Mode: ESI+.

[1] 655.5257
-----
  308.2591 100% [C19H34NO2+]
  280.2637 71% [C18H34NO+]
  251.2376 55% [C17H31O+]
  145.0614 54% [C5H9N2O3+]
  395.2916 44% [C22H39N2O4+]
  413.3022 36% [C22H41N2O5+]
  326.2686 31%
  233.2271 30% [C17H29+]
  309.2617 24%
  106.0507 23% [C3H8NO3+]
  281.2690 19%
  163.0727 16% [C5H11N2O4+]
  149.1342 15%
  396.2944 14%
  359.2966 13% [C24H39O2+]
  298.2755 12% [C18H36NO2+]
  121.1023 11% [C9H13+]
  357.2800 11% [C24H37O2+]
  637.5156 11% [C37H69N2O6+ loss of H2O]
  135.1169 11% [C10H15+]
  252.2414 10%
  414.3035 10%
  163.1505 10%
  355.2628 9%
  234.2306 9%
  263.2384 9% [C18H31O+]
  327.2733 8%
  97.1017 8% [C7H13+]
  330.2653 8% [C18H36NO4+]
  137.1328 7% [C10H17+]
  123.1174 7% [C9H15+]
  151.1479 7% [C11H19+]
  83.0881 6%
  109.1013 6% [C8H13+]
  245.2259 6%
  177.1633 6%
-----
Likely formula C37H70N2O7 ([M+H]+, ion C37H71N2O7+). Retention time: 9.2 min.
Chance of each structure for C37H70N2O7 [M+H]+: 49% CC(C)CCCCCCCCCCCC(=O)OC(CCCCCCCCCCCC(C)C)CC(=O)NCC(=O)NC(CO)C(=O)O; 5% NAGlySer 15:0/17:0, CCCCCCCCCCCCCCC(=O)OC(CCCCCCCC)CCCCCCCC(=O)NCC(=O)NC(CO)C(=O)O; 46% none of these

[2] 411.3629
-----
  411.3632 100% [precursor]
  161.0969 18% [C11H13O+]
  97.0653 13% [C6H9O+]
  135.1170 13% [C10H15+]
  149.1337 12% [C11H17+]
  275.2739 11% [C20H35+]
  109.0654 11% [C7H9O+]
  175.1116 11% [C12H15O+]
  149.0952 10%
  107.0858 9% [C8H11+]
  123.1168 9% [C9H15+]
  163.1124 9% [C11H15O+]
  83.0866 9% [C6H11+]
  95.0857 9% [C7H11+]
  159.1179 8% [C12H15+]
  109.1020 8% [C8H13+]
  93.0699 7% [C7H9+]
  217.1951 6% [C16H25+]
  97.1018 6% [C7H13+]
  177.1649 6% [C13H21+]
  163.1490 6% [C12H19+]
  137.1331 6% [C10H17+]
  176.1162 6%
  123.0799 5% [C8H11O+]
  147.1160 5%
  119.0877 5%
  121.1027 5%
  145.1009 5% [C11H13+]
  271.2068 5% [C19H27O+]
  161.1311 5%
  393.3518 4% [C29H45+ loss of H2O]
  191.1829 4%
  133.0996 4%
  173.1309 4%
  205.1954 4% [C15H25+]
  173.0982 4%
-----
Ion formula C29H47O+; adduct and structure open. Retention time: 9.4 min.
Chance of each structure for C29H46O [M+H]+: 41% Stigmasta-4,6-dien-3-one, CCC(CCC(C)C1CCC2C3C=CC4=CC(=O)CCC4(C)C3CCC12C)C(C)C; 59% none of these

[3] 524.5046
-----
  264.2694 100% [C18H34N+]
  265.2726 21%
  282.2804 13% [C18H36NO+]
  522.5966 13%
  252.2694 12% [C17H34N+]
  506.4898 4%
  253.2747 3%
  135.1180 2%
  236.2349 2%
  266.2792 2%
  283.2814 1%
  242.2473 1%
  521.3201 1%
  508.5075 1%
  95.0864 1%
  124.0854 1%
  189.1694 1%
-----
Lipid: Cer 18:1;O2/15:0 (C33H65NO3, [M+H]+). Retention time: 9.3 min.

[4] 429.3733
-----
  165.0914 100% [C10H13O2+]
  163.1123 17% [C11H15O+]
  177.0916 16% [C11H13O2+]
  205.1234 14% [C13H17O2+]
  429.3733 14% [precursor]
  149.0972 13% [C10H13O+]
  191.1058 13%
  166.0944 10%
  167.0711 9%
  219.1379 8% [C14H19O2+]
  137.0966 8% [C9H13O+]
  175.1136 7%
  151.0750 5% [C9H11O2+]
  135.0810 4% [C9H11O+]
  95.0861 4% [C7H11+]
  201.1279 4% [C14H17O+]
  177.1299 4%
  187.1115 4%
  233.1543 4%
  203.1064 3%
  137.0586 3%
  109.1026 3%
  303.2327 3%
  189.0904 3%
  173.1328 3%
  139.0757 3%
  135.1173 2%
  275.2010 2%
  161.1334 2%
  247.1661 2%
  178.0939 2%
  192.1117 2%
  203.1437 2%
  173.0950 2%
  202.1315 2%
  289.2154 2%
-----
Ion formula C29H49O2+; adduct and structure open. Likely class: Prenol lipids. Retention time: 9.3 min.
Chance of each structure for C29H48O2 [M+H]+: 26% Cc1c(C)c2c(c(C)c1O)CCC(C)(C=CCC(C)CCCC(C)CCCC(C)C)O2; 74% none of these

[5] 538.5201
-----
  264.2688 100% [C18H34N+]
  282.2788 36%
  265.2723 22%
  252.2697 13% [C17H34N+]
  283.2837 7%
  299.3100 4%
  281.2949 3%
  318.7952 2%
  520.5084 2%
  253.2741 2%
  266.2749 2%
  236.2429 2%
  284.2921 2%
  408.7896 2%
  535.2656 2%
  522.5311 2%
  109.1025 2%
  121.1022 1%
  521.5114 1%
  538.5198 1% [precursor]
  300.3099 1%
  81.0703 1%
  268.0333 1%
  256.2662 1%
  123.1155 1%
  82.0641 1%
-----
Head-group and chain ions give ceramide: Cer 18:1;O2/16:0, C34H67NO3, [M+H]+. Retention time: 9.7 min.
